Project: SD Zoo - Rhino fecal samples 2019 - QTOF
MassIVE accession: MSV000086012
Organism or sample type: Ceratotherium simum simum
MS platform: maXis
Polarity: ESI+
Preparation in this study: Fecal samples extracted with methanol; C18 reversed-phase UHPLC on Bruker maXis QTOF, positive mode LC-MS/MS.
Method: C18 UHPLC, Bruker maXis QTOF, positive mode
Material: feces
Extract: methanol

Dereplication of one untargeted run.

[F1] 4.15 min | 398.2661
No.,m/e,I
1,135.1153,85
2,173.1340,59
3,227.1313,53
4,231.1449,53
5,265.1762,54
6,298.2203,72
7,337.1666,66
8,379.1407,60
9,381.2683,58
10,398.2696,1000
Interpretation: Not annotated.

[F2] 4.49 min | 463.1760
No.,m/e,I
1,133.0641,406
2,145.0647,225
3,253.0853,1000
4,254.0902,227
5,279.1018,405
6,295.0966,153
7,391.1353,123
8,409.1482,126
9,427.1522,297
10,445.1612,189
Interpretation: Composition C27H27O7+; not identified further.
Annotated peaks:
m/z 445.1612 C27H25O6+ (loss of H2O)
m/z 427.1522 C27H23O5+ (loss of 2 H2O)
m/z 295.0966 C18H15O4+
m/z 279.1018 C18H15O3+
m/z 253.0853 C16H13O3+
m/z 145.0647 C10H9O+
m/z 133.0641 C9H9O+

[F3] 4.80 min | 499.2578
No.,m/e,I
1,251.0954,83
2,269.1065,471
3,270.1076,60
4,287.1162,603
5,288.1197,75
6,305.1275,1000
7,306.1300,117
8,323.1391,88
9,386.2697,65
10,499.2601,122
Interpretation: Unknown.

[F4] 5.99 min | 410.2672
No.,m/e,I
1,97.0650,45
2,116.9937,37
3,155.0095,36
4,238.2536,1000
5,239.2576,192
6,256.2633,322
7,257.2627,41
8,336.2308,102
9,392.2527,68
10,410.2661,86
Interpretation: Lipid LPE O-14:1 (C19H40NO6P, [M+H]+); chains and positions are not fixed.
Annotated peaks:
m/z 410.2661 C19H41NO6P+ precursor
m/z 392.2527 C19H39NO5P+ (loss of H2O)
m/z 336.2308 C16H35NO4P+ (loss of C3H6O2)
m/z 256.2633 C16H34NO+
m/z 238.2536 C16H32N+
m/z 97.0650 C6H9O+

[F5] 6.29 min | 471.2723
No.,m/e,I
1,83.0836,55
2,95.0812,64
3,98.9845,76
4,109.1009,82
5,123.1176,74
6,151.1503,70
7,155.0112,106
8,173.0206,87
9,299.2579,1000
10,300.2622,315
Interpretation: Lipid LPG 15:0 (C21H43O9P, [M+H]+); chains and positions are not fixed.
Annotated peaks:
m/z 299.2579 C18H35O3+
m/z 173.0206 C3H10O6P+
m/z 155.0112 C3H8O5P+
m/z 123.1176 C9H15+
m/z 109.1009 C8H13+
m/z 98.9845 H4O4P+

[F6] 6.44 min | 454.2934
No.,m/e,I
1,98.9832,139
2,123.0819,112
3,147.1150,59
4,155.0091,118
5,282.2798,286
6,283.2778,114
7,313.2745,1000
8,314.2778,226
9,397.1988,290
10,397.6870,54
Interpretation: Lipid: LPE 16:0 (C21H44NO7P, [M+H]+).
Annotated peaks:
m/z 313.2745 C19H37O3+
m/z 282.2798 C18H36NO+
m/z 155.0091 C3H8O5P+
m/z 98.9832 H4O4P+

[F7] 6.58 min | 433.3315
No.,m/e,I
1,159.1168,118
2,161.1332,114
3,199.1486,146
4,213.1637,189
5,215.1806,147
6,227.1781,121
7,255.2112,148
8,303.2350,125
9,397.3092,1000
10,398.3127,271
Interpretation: [M+H-H2O]+, C27H46O5, CC(CCCC(C)C1CCC2C3C(O)CC4CC(O)CCC4(C)C3CC(O)C12C)C(=O)O, trihydroxycholestanoic acid [level 2]. Belongs to Lipids and lipid-like molecules > Steroids and steroid derivatives.
Annotated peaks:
m/z 397.3092 C27H41O2+ (loss of 2 H2O)
m/z 255.2112 C19H27+
m/z 227.1781 C17H23+
m/z 215.1806 C16H23+
m/z 213.1637 C16H21+
m/z 199.1486 C15H19+
m/z 161.1332 C12H17+
m/z 159.1168 C12H15+

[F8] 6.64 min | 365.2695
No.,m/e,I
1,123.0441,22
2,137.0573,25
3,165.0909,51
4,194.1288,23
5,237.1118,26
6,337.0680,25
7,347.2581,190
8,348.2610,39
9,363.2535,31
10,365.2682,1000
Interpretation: Ion C22H37O4+, likely [M+H]+ of C22H36O4; structure open.
Annotated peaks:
m/z 365.2682 C22H37O4+ precursor
m/z 347.2581 C22H35O3+ (loss of H2O)
m/z 237.1118 C13H17O4+
m/z 194.1288 C12H18O2+•
m/z 165.0909 C10H13O2+
m/z 123.0441 C7H7O2+

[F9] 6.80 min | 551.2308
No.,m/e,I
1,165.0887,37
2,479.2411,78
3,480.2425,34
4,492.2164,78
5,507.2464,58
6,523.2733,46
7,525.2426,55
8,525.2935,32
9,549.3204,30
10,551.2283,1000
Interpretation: Not annotated.

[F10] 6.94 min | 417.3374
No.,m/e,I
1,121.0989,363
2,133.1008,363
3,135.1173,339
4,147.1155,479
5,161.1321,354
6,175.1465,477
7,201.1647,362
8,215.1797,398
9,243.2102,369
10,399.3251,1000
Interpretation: Composition C27H45O3+; not identified further. Likely class: Steroids and steroid derivatives.
Annotated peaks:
m/z 399.3251 C27H43O2+ (loss of H2O)
m/z 243.2102 C18H27+
m/z 215.1797 C16H23+
m/z 201.1647 C15H21+
m/z 161.1321 C12H17+
m/z 147.1155 C11H15+
m/z 135.1173 C10H15+
m/z 133.1008 C10H13+

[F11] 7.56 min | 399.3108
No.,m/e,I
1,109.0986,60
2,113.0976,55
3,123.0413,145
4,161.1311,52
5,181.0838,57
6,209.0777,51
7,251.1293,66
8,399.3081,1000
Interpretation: No confident match or formula.

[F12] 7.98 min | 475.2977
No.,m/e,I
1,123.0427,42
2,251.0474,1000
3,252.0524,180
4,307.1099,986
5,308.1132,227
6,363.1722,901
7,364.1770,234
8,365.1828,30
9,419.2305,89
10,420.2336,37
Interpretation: Ion C28H44O4P+, likely [M+H]+ of C28H43O4P; structure open. Likely class: Organic phosphoric acids and derivatives.
Annotated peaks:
m/z 363.1722 C20H28O4P+
m/z 307.1099 C16H20O4P+
Ranked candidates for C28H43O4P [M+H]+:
bis(2,4-ditert-butylphenyl) hydrogen phosphate, CC(C)(C)c1ccc(OP(=O)(O)Oc2ccc(C(C)(C)C)cc2C(C)(C)C)c(C(C)(C)C)c1: 30%
bis(2,6-ditert-butylphenyl) hydrogen phosphate, CC(C)(C)c1cccc(C(C)(C)C)c1OP(=O)(O)Oc1c(C(C)(C)C)cccc1C(C)(C)C: 7%
CC(C)(C)CC(C)(C)c1ccc(OP(=O)(O)Oc2ccc(C(C)(C)CC(C)(C)C)cc2)cc1: 4%
bis(3,5-ditert-butylphenyl) hydrogen phosphate, CC(C)(C)c1cc(OP(=O)(O)Oc2cc(C(C)(C)C)cc(C(C)(C)C)c2)cc(C(C)(C)C)c1: 3%
something else: 56%

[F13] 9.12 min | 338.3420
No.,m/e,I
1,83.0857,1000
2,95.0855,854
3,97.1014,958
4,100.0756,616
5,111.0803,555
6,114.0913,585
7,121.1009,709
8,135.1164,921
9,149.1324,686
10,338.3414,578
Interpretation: Composition C22H44NO+; not identified further. Likely class: Fatty Acyls. Possibly formed in the source.
Annotated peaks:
m/z 338.3414 C22H44NO+ precursor
m/z 149.1324 C11H17+
m/z 135.1164 C10H15+
m/z 121.1009 C9H13+
m/z 114.0913 C6H12NO+
m/z 111.0803 C7H11O+
m/z 100.0756 C5H10NO+
m/z 97.1014 C7H13+
m/z 95.0855 C7H11+
m/z 83.0857 C6H11+

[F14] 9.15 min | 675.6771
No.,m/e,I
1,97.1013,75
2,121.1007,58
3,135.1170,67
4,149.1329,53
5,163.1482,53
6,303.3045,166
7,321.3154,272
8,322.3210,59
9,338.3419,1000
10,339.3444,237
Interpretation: Composition C44H87N2O2+; not identified further. Likely class: Fatty Acyls.
Annotated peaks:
m/z 338.3419 C22H44NO+
m/z 321.3154 C22H41O+
m/z 303.3045 C22H39+
m/z 163.1482 C12H19+
m/z 149.1329 C11H17+
m/z 135.1170 C10H15+
m/z 121.1007 C9H13+
m/z 97.1013 C7H13+
